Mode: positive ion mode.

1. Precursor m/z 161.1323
[161.132,100.00] <C12H17+ (precursor)>
[119.086,57.08] <C9H11+ (loss of C3H6)>
[105.070,44.90] <C8H9+ (loss of C4H8)>
[133.101,40.65] <C10H13+ (loss of C2H4)>
[91.055,20.84] <C7H7+ (loss of C5H10)>
[81.070,11.49] <C6H9+ (loss of C6H8)>
[93.070,11.26] <C7H9+ (loss of C5H8)>
[95.085,6.40] <C7H11+ (loss of C5H6)>
[138.034,6.27]
[143.086,4.95]
[67.055,3.85] <C5H7+ (loss of C7H10)>
[85.045,3.43]
Assignment: Ion formula C12H17+; adduct and structure open. Confidence 0.99. Elutes at 4.5 min.

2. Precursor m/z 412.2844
[337.252,100.00] <C24H33O+ (loss of C2H5NO2)>
[412.284,93.80] <C26H38NO3+ (precursor)>
[319.242,58.94] <C24H31+ (loss of C2H7NO3)>
[209.132,55.27] <C16H17+>
[76.039,46.41] <C2H6NO2+>
[213.163,28.54] <C16H21+>
[158.081,28.30] <C7H12NO3+>
[227.143,27.69] <C16H19O+>
[199.148,23.12] <C15H19+>
[159.117,21.42] <C12H15+>
[107.085,18.63] <C8H11+>
[95.086,16.11] <C7H11+>
[225.163,15.98] <C17H21+>
[211.148,13.92] <C16H19+>
[227.179,13.87] <C17H23+>
[131.085,12.55] <C10H11+>
[133.101,12.39] <C10H13+>
[81.070,12.34] <C6H9+>
[161.132,11.57] <C12H17+>
[241.195,11.51] <C18H25+>
[157.101,11.35] <C12H13+>
[229.158,10.00] <C16H21O+>
Assignment: Ion formula C26H38NO3+; adduct and structure open. Class: Steroids and steroid derivatives. Confidence 0.99. Elutes at 4.5 min.

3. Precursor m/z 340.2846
[340.284,100.00] <C20H38NO3+ (precursor)>
[198.148,26.34] <C11H20NO2+>
[128.143,13.26] <C8H18N+>
[172.133,10.02] <C9H18NO2+>
[282.243,8.39] <C17H32NO2+ (loss of C3H6O)>
[154.122,8.39] <C9H16NO+>
[142.159,5.62] <C9H20N+>
[69.070,4.77] <C5H9+>
[180.138,4.10] <C11H18NO+>
[67.054,2.93] <C5H7+>
[82.886,2.49]
[72.022,2.46]
[331.247,2.43]
[111.117,2.26] <C8H15+>
[81.070,2.18] <C6H9+>
Assignment: Ion formula C20H38NO3+; adduct and structure open. Confidence 0.98. Elutes at 4.5 min.

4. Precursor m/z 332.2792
[332.280,100.00] <C18H38NO4+ (precursor)>
[60.045,78.27] <C2H6NO+>
[314.269,54.30] <C18H36NO3+ (loss of H2O)>
[296.259,39.18] <C18H34NO2+ (loss of 2 H2O)>
[95.085,30.57] <C7H11+>
[278.247,27.88] <C18H32NO+ (loss of 3 H2O)>
[81.070,22.68] <C6H9+>
[70.065,19.34] <C4H8N+>
[109.101,16.17] <C8H13+>
[93.070,12.63] <C7H9+>
[121.101,11.13] <C9H13+>
[83.085,8.81] <C6H11+>
[67.055,7.92] <C5H7+>
[107.086,7.90] <C8H11+>
[135.117,7.83] <C10H15+>
[86.944,6.00]
[55.055,5.78] <C4H7+>
[97.101,5.77] <C7H13+>
[206.991,5.51]
[147.116,5.42] <C11H15+>
Assignment: C18H38NO4+; most likely C18H37NO4 as [M+H]+. No structure assigned. Confidence 0.93. Elutes at 4.5 min.
Ranked candidates for C18H37NO4 [M+H]+: OCC(O)CCCCCCCCCCC1CCC(O)C(CO)N1 0.14; not listed 0.86

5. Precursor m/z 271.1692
[225.164,100.00] <C17H21+ (loss of CH2O2)>
[271.169,76.17] <C18H23O2+ (precursor)>
[183.117,44.12] <C14H15+ (loss of C4H8O2)>
[197.132,43.33] <C15H17+ (loss of C3H6O2)>
[145.101,17.05] <C11H13+>
[253.158,13.94] <C18H21O+ (loss of H2O)>
[229.122,12.96] <C15H17O2+ (loss of C3H6)>
[253.194,12.13]
[243.137,10.54] <C16H19O2+ (loss of C2H4)>
[227.180,9.69] <C17H23+ (loss of CO2)>
[81.070,9.39] <C6H9+>
[171.116,9.38] <C13H15+>
[133.101,9.30] <C10H13+>
[131.085,9.26] <C10H11+>
[211.112,8.80] <C15H15O+ (loss of C3H8O)>
[157.101,8.61] <C12H13+>
[93.070,8.28] <C7H9+>
[95.085,8.16] <C7H11+>
[243.174,7.10] <C17H23O+ (loss of CO)>
[141.070,6.55] <C11H9+>
[105.070,6.37] <C8H9+>
[215.107,6.19] <C14H15O2+ (loss of C4H8)>
Assignment: Ion formula C18H23O2+; adduct and structure open. Confidence 1.00. Elutes at 4.5 min.

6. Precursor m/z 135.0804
[135.080,100.00] <C9H11O+ (precursor)>
[107.049,93.41] <C7H7O+ (loss of C2H4)>
[107.085,20.87] <C8H11+ (loss of CO)>
[95.049,9.92] <C6H7O+ (loss of C3H4)>
[93.070,8.18] <C7H9+ (loss of C2H2O)>
[79.054,4.65] <C6H7+ (loss of C3H4O)>
[91.054,4.12] <C7H7+ (loss of C2H4O)>
Assignment: Ion formula C9H11O+; adduct and structure open. Confidence 1.00. Elutes at 4.7 min.

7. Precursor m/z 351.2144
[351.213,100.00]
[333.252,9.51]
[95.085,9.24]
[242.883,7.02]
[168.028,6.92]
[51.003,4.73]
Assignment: Unassigned. Elutes at 4.7 min.

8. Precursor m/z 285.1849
[285.185,100.00] <C19H25O2+ (precursor)>
[239.179,83.89] <C18H23+ (loss of CH2O2)>
[211.147,30.79] <C16H19+ (loss of C3H6O2)>
[197.132,27.78] <C15H17+ (loss of C4H8O2)>
[81.070,12.89] <C6H9+>
[205.122,12.61] <C13H17O2+ (loss of C6H8)>
[159.117,12.43] <C12H15+>
[241.195,11.91] <C18H25+ (loss of CO2)>
[95.085,11.77] <C7H11+>
[143.085,11.35] <C11H11+>
[155.086,10.17] <C12H11+>
[119.085,9.80] <C9H11+>
[267.173,9.52] <C19H23O+ (loss of H2O)>
[145.101,9.50] <C11H13+>
[183.117,9.24] <C14H15+>
[107.085,9.09] <C8H11+>
[157.101,8.67] <C12H13+>
[229.122,8.16] <C15H17O2+ (loss of C4H8)>
[169.102,8.04] <C13H13+>
[109.101,7.63] <C8H13+>
[171.116,7.35] <C13H15+>
[199.148,7.35] <C15H19+ (loss of C4H6O2)>
Assignment: Ion formula C19H25O2+; adduct and structure open. Confidence 1.00. Elutes at 4.7 min.

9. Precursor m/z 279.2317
[81.070,100.00] <C6H9+>
[95.085,91.99] <C7H11+>
[67.055,82.42] <C5H7+>
[279.232,32.96] <C18H31O2+ (precursor)>
[109.101,32.59] <C8H13+>
[137.132,18.21] <C10H17+>
[123.117,16.71] <C9H15+>
[107.085,11.41] <C8H11+>
[173.132,11.20]
[219.056,10.57]
[93.070,10.44] <C7H9+>
[121.101,9.69] <C9H13+>
[83.086,9.20] <C6H11+>
[135.117,7.92] <C10H15+>
[69.070,7.56] <C5H9+>
[149.132,7.45] <C11H17+>
[79.054,6.96] <C6H7+>
[159.117,6.29]
[187.148,6.02]
[131.086,5.75] <C10H11+>
[209.153,5.68] <C13H21O2+ (loss of C5H10)>
[195.138,5.26] <C12H19O2+ (loss of C6H12)>
Assignment: Ion formula C18H31O2+; adduct and structure open. Class: Fatty Acyls. Confidence 1.00. Elutes at 4.8 min.

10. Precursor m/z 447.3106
[271.206,100.00] <C19H27O+>
[253.195,47.34] <C19H25+>
[429.298,13.16] <C27H41O4+ (loss of H2O)>
[128.070,12.05]
[289.217,11.44] <C19H29O2+>
[447.313,10.83] <C27H43O5+ (precursor)>
[84.081,9.09]
[147.117,7.58] <C11H15+>
[95.085,6.36] <C7H11+>
[269.190,6.08] <C19H25O+>
[119.085,6.03] <C9H11+>
[393.279,6.00] <C27H37O2+ (loss of 3 H2O)>
[185.132,5.55] <C14H17+>
[386.814,5.42]
[163.113,5.37]
[143.085,4.84] <C11H11+>
[250.099,4.83]
[159.116,4.64] <C12H15+>
[157.984,4.44]
[173.132,4.44] <C13H17+>
[145.101,4.08] <C11H13+>
Assignment: Ion formula C27H43O5+; adduct and structure open. Confidence 0.99. Elutes at 4.8 min.

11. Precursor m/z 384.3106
[338.269,100.00] <C20H36NO3+ (loss of C2H6O)>
[198.148,72.02] <C11H20NO2+>
[85.028,56.15] <C4H5O2+>
[60.081,10.58] <C3H10N+>
[180.138,9.97] <C11H18NO+>
[163.147,8.02] <C12H19+>
[154.121,6.74]
[87.024,6.49]
[83.085,6.13] <C6H11+>
[125.096,6.03] <C8H13O+>
[206.143,5.51]
[121.101,5.09] <C9H13+>
Assignment: Best ion formula, uncertain: C22H42NO4+. Confidence 0.84. Elutes at 4.8 min.

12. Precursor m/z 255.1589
[195.138,100.00] <C12H19O2+ (loss of C2H4O2)>
[109.101,18.68] <C8H13+>
[57.070,12.57] <C4H9+>
[139.076,12.38] <C8H11O2+>
[151.148,11.86] <C11H19+>
[149.133,10.10] <C11H17+>
[167.143,9.87] <C11H19O+ (loss of C3H4O3)>
[137.096,7.01] <C9H13O+>
[255.159,6.46] <C14H23O4+ (precursor)>
[125.096,5.39] <C8H13O+>
[95.085,5.11] <C7H11+>
[153.091,4.19] <C9H13O2+>
Assignment: Ion formula C14H23O4+; adduct and structure open. Confidence 0.99. Elutes at 4.8 min.

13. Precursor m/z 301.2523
[283.242,100.00] <C21H31+ (loss of H2O)>
[301.253,61.04] <C21H33O+ (precursor)>
[175.148,33.84] <C13H19+>
[187.148,22.76] <C14H19+>
[81.070,21.10] <C6H9+>
[149.133,20.88] <C11H17+>
[189.164,19.76] <C14H21+>
[95.085,15.93] <C7H11+>
[107.085,14.42] <C8H11+>
[173.132,14.34] <C13H17+>
[201.163,14.08] <C15H21+>
[133.101,14.02] <C10H13+>
[159.117,14.00] <C12H15+>
[163.148,13.17] <C12H19+>
[93.070,10.99] <C7H9+>
[145.101,10.49] <C11H13+>
[121.101,10.21] <C9H13+>
[147.117,9.71] <C11H15+>
[199.148,8.86] <C15H19+>
[217.003,8.55]
[109.101,8.51] <C8H13+>
[203.181,8.36]
Assignment: Ion formula C21H33O+; adduct and structure open. Class: Steroids and steroid derivatives. Confidence 1.00. Elutes at 4.8 min.

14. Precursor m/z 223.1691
[163.148,100.00] <C12H19+ (loss of C2H4O2)>
[93.070,75.39] <C7H9+>
[107.085,71.78] <C8H11+>
[121.101,48.22] <C9H13+>
[95.086,38.21] <C7H11+>
[205.159,32.57] <C14H21O+ (loss of H2O)>
[109.101,29.54] <C8H13+>
[81.070,29.47] <C6H9+>
[223.169,28.25] <C14H23O2+ (precursor)>
[79.054,27.08] <C6H7+>
[67.054,21.28] <C5H7+>
[139.075,20.91] <C8H11O2+ (loss of C6H12)>
[135.080,16.82] <C9H11O+ (loss of C5H12O)>
[149.096,15.80] <C10H13O+ (loss of C4H10O)>
[121.065,14.49] <C8H9O+>
[153.091,14.23] <C9H13O2+ (loss of C5H10)>
[177.163,14.12] <C13H21+ (loss of CH2O2)>
[187.148,11.30] <C14H19+ (loss of 2 H2O)>
[161.132,11.24] <C12H17+ (loss of C2H6O2)>
[167.106,10.17] <C10H15O2+ (loss of C4H8)>
[135.117,9.41] <C10H15+ (loss of C4H8O2)>
[131.085,8.80]
Assignment: Ion formula C14H23O2+; adduct and structure open. Confidence 1.00. Elutes at 4.9 min.

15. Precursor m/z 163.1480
[163.148,100.00] <C12H19+ (precursor)>
[121.101,80.81] <C9H13+ (loss of C3H6)>
[107.085,61.77] <C8H11+ (loss of C4H8)>
[93.070,45.26] <C7H9+ (loss of C5H10)>
[81.070,35.25] <C6H9+ (loss of C6H10)>
[95.086,30.69] <C7H11+ (loss of C5H8)>
[79.054,26.00] <C6H7+ (loss of C6H12)>
[113.964,14.28]
[135.117,13.98] <C10H15+ (loss of C2H4)>
[67.055,10.93] <C5H7+ (loss of C7H12)>
[84.081,10.08]
[69.070,8.71] <C5H9+ (loss of C7H10)>
[83.086,6.37] <C6H11+ (loss of C6H8)>
[55.055,6.12] <C4H7+>
[131.974,5.68]
[91.054,5.24] <C7H7+ (loss of C5H12)>
[140.030,5.22]
[57.070,4.58] <C4H9+>
[139.982,3.94]
[72.937,3.46]
[131.049,3.44]
Assignment: Level 4: C12H19+. Co-elutes with scan 14, which gives this ion as a fragment: possibly formed in the source. Elutes at 4.9 min.

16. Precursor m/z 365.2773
[365.277,100.00] <C19H38N2NaO3+ (precursor)>
[307.272,58.64] <C17H36N2NaO+ (loss of C2H2O2)>
[126.052,57.23] <C4H9NNaO2+>
[262.214,43.36] <C15H29NNaO+>
[240.232,36.62] <C15H30NO+>
[107.085,3.57] <C8H11+>
[109.065,2.39] <C7H9O+>
Assignment: [M+Na]+ of C19H38N2O3: Lauramidopropyl betaine, CCCCCCCCCCCC(=O)NCCC[N+](C)(C)CC(=O)[O-], or an isomer much like it. Class: Carboxylic acids and derivatives. Confidence 0.94. Elutes at 4.9 min.
Ranked candidates for C19H38N2O3 [M+Na]+: Lauramidopropyl betaine, CCCCCCCCCCCC(=O)NCCC[N+](C)(C)CC(=O)[O-] 0.94; not listed 0.06

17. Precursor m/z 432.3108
[414.301,100.00] <C26H40NO3+ (loss of H2O)>
[339.268,38.62] <C24H35O+ (loss of C2H7NO3)>
[76.039,37.21] <C2H6NO2+>
[158.081,30.66] <C7H12NO3+ (piece *C(C)CCC(=O)NCC(=O)O)>
[321.257,26.42] <C24H33+>
[175.148,22.45] <C13H19+>
[81.070,18.68] <C6H9+>
[149.132,18.32] <C11H17+>
[147.117,17.43] <C11H15+>
[135.117,16.91] <C10H15+>
[201.163,16.87] <C15H21+>
[189.163,14.60] <C14H21+>
[159.116,14.15] <C12H15+>
[215.179,13.89] <C16H23+>
[133.101,12.55] <C10H13+>
[161.132,12.33] <C12H17+>
[177.127,12.14] <C12H17O+>
[105.070,11.44] <C8H9+>
[163.111,10.19] <C11H15O+>
[107.085,9.72] <C8H11+>
[252.160,9.40] <C14H22NO3+>
[119.085,9.05] <C9H11+>
Assignment: C26H43NO5, seen as [M+H-H2O]+. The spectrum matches Glycoursodeoxycholic acid, C12CCC3(C)C(C(C)CCC(=O)NCC(=O)O)CCC3C1C(O)CC1CC(O)CCC12C (MSI level 2). Elutes at 5.0 min.

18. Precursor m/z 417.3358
[399.325,100.00] <C27H43O2+ (loss of H2O)>
[381.316,29.47] <C27H41O+ (loss of 2 H2O)>
[109.101,23.13] <C8H13+>
[145.101,21.73] <C11H13+>
[159.117,21.62] <C12H15+>
[95.085,19.24] <C7H11+>
[417.335,17.25] <C27H45O3+ (precursor)>
[107.085,17.18] <C8H11+>
[255.210,16.88] <C19H27+>
[213.164,16.10] <C16H21+>
[81.070,13.35] <C6H9+>
[121.101,12.83] <C9H13+>
[199.148,12.45] <C15H19+>
[173.133,12.09] <C13H17+>
[133.101,11.58] <C10H13+>
[253.195,11.36]
[227.180,11.08] <C17H23+>
[157.101,11.02] <C12H13+>
[171.117,10.79] <C13H15+>
[161.133,10.75] <C12H17+>
[147.116,10.60] <C11H15+>
[201.163,10.06] <C15H21+>
Assignment: Ion formula C27H45O3+; adduct and structure open. Class: Steroids and steroid derivatives. Confidence 1.00. Elutes at 5.1 min.

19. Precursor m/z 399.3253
[399.324,100.00] <C27H43O2+ (precursor)>
[381.315,59.77] <C27H41O+ (loss of H2O)>
[145.101,32.15] <C11H13+>
[159.116,29.64] <C12H15+>
[109.101,29.13] <C8H13+>
[81.070,25.39] <C6H9+>
[107.085,22.56] <C8H11+>
[147.117,19.74] <C11H15+>
[173.133,18.23] <C13H17+>
[213.164,16.28] <C16H21+>
[255.211,15.81] <C19H27+>
[119.085,14.29] <C9H11+>
[227.180,14.01] <C17H23+>
[133.101,13.04] <C10H13+>
[121.101,12.71] <C9H13+>
[67.055,12.41] <C5H7+>
[93.070,12.40] <C7H9+>
[135.117,12.29] <C10H15+>
[201.163,12.25] <C15H21+>
[161.133,12.02] <C12H17+>
[95.085,11.85] <C7H11+>
[105.070,10.86] <C8H9+>
Assignment: Ion formula C27H43O2+; adduct and structure open. Confidence 1.00. Elutes at 5.1 min.

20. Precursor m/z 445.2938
[253.195,100.00] <C19H25+>
[271.205,60.21] <C19H27O+>
[99.044,39.58] <C5H7O2+>
[445.296,35.50] <C27H41O5+ (precursor)>
[427.283,33.74]
[127.039,31.37] <C6H7O3+>
[215.179,30.20] <C16H23+>
[283.243,22.61] <C21H31+>
[159.117,16.08] <C12H15+>
[161.133,15.50] <C12H17+>
[145.049,15.48] <C6H9O4+>
[409.273,15.44] <C27H37O3+ (loss of 2 H2O)>
[147.117,14.04] <C11H15+>
[81.070,13.64] <C6H9+>
[145.101,11.62] <C11H13+>
[105.070,10.92] <C8H9+>
[173.133,10.54] <C13H17+>
[93.070,9.42] <C7H9+>
[107.085,9.10] <C8H11+>
[187.148,8.83] <C14H19+>
[135.116,8.47] <C10H15+>
[269.189,8.15] <C19H25O+>
Assignment: Ion formula C27H41O5+; adduct and structure open. Class: Steroids and steroid derivatives. Confidence 1.00. Elutes at 5.1 min.

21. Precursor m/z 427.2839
[253.195,100.00] <C19H25+>
[427.284,40.99] <C27H39O4+ (precursor)>
[215.179,27.71] <C16H23+>
[99.044,24.76] <C5H7O2+>
[271.206,22.33] <C19H27O+>
[283.242,20.01] <C21H31+>
[127.039,18.47] <C6H7O3+>
[409.274,13.78] <C27H37O3+ (loss of H2O)>
[159.117,11.56] <C12H15+>
[161.132,10.50] <C12H17+>
[147.117,10.23] <C11H15+>
[135.116,9.29] <C10H15+>
[143.086,9.23] <C11H11+>
[131.085,8.84] <C10H11+>
[107.085,8.64] <C8H11+>
[105.070,8.64] <C8H9+>
[95.085,8.49] <C7H11+>
[109.101,8.48] <C8H13+>
[157.101,8.47] <C12H13+>
[171.117,8.27] <C13H15+>
[145.049,8.23] <C6H9O4+>
[81.070,7.84] <C6H9+>
Assignment: Ion formula C27H39O4+; adduct and structure open. Class: Steroids and steroid derivatives. Confidence 0.98. Elutes at 5.1 min.

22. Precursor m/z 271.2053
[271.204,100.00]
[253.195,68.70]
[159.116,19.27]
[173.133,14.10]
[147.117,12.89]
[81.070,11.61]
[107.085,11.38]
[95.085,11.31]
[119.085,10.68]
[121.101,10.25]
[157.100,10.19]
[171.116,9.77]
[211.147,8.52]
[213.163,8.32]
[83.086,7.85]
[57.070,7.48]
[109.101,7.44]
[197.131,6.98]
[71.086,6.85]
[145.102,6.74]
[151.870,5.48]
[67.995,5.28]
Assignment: Unknown. Elutes at 5.1 min.

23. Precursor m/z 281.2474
[83.086,100.00] <C6H11+>
[69.070,94.73] <C5H9+>
[81.070,88.38] <C6H9+>
[95.085,86.43] <C7H11+>
[97.101,81.45] <C7H13+>
[121.101,61.57] <C9H13+>
[109.101,49.63] <C8H13+>
[135.117,47.90] <C10H15+>
[67.054,46.66] <C5H7+>
[263.236,43.77] <C18H31O+ (loss of H2O)>
[55.055,41.41] <C4H7+>
[107.086,37.92] <C8H11+>
[281.249,37.40] <C18H33O2+ (precursor)>
[133.101,36.55] <C10H13+>
[149.133,35.84] <C11H17+>
[57.070,33.64] <C4H9+>
[93.070,31.47] <C7H9+>
[245.226,27.08] <C18H29+ (loss of 2 H2O)>
[147.117,26.71] <C11H15+>
[123.117,26.49] <C9H15+>
[111.117,23.43] <C8H15+>
[163.148,22.89] <C12H19+>
Assignment: Ion formula C18H33O2+; adduct and structure open. Class: Fatty Acyls. Confidence 1.00. Elutes at 5.2 min.

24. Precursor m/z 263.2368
[263.237,100.00] <C18H31O+ (precursor)>
[95.086,58.54] <C7H11+>
[81.070,54.93] <C6H9+>
[245.226,53.91] <C18H29+ (loss of H2O)>
[109.101,39.38] <C8H13+>
[67.055,30.52] <C5H7+>
[121.101,22.36] <C9H13+>
[135.117,20.65] <C10H15+>
[123.117,19.60] <C9H15+>
[93.070,17.50] <C7H9+>
[149.132,16.80] <C11H17+>
[107.085,14.95] <C8H11+>
[105.070,13.65] <C8H9+>
[175.148,12.66] <C13H19+ (loss of C5H12O)>
[163.148,12.50] <C12H19+>
[133.101,12.49] <C10H13+>
[83.086,11.61] <C6H11+>
[147.116,10.82] <C11H15+>
[119.086,10.41] <C9H11+>
[161.132,9.93] <C12H17+>
[91.054,9.58] <C7H7+>
[189.164,8.64] <C14H21+ (loss of C4H10O)>
Assignment: Ion formula C18H31O+; adduct and structure open. Class: Fatty Acyls. Confidence 1.00. Elutes at 5.2 min.

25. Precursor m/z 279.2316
[81.070,100.00] <C6H9+>
[95.085,99.90] <C7H11+>
[67.055,74.32] <C5H7+>
[279.231,61.33] <C18H31O2+ (precursor)>
[109.101,47.34] <C8H13+>
[113.096,20.34] <C7H13O+>
[123.116,20.04] <C9H15+>
[85.101,19.26] <C6H13+>
[135.116,19.15] <C10H15+>
[137.133,17.64] <C10H17+>
[69.070,16.93] <C5H9+>
[121.101,14.64] <C9H13+>
[133.101,13.59] <C10H13+>
[83.085,12.93] <C6H11+>
[93.070,12.41] <C7H9+>
[261.221,10.60] <C18H29O+ (loss of H2O)>
[149.023,10.22]
[79.055,9.80] <C6H7+>
[107.086,9.12] <C8H11+>
[173.132,9.09]
[147.117,8.84] <C11H15+>
[91.054,8.84] <C7H7+>
Assignment: Ion formula C18H31O2+; adduct and structure open. Class: Fatty Acyls. Confidence 1.00. Elutes at 5.2 min.

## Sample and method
Source given for the study: environmental samples
Instrument: Q Exactive
Study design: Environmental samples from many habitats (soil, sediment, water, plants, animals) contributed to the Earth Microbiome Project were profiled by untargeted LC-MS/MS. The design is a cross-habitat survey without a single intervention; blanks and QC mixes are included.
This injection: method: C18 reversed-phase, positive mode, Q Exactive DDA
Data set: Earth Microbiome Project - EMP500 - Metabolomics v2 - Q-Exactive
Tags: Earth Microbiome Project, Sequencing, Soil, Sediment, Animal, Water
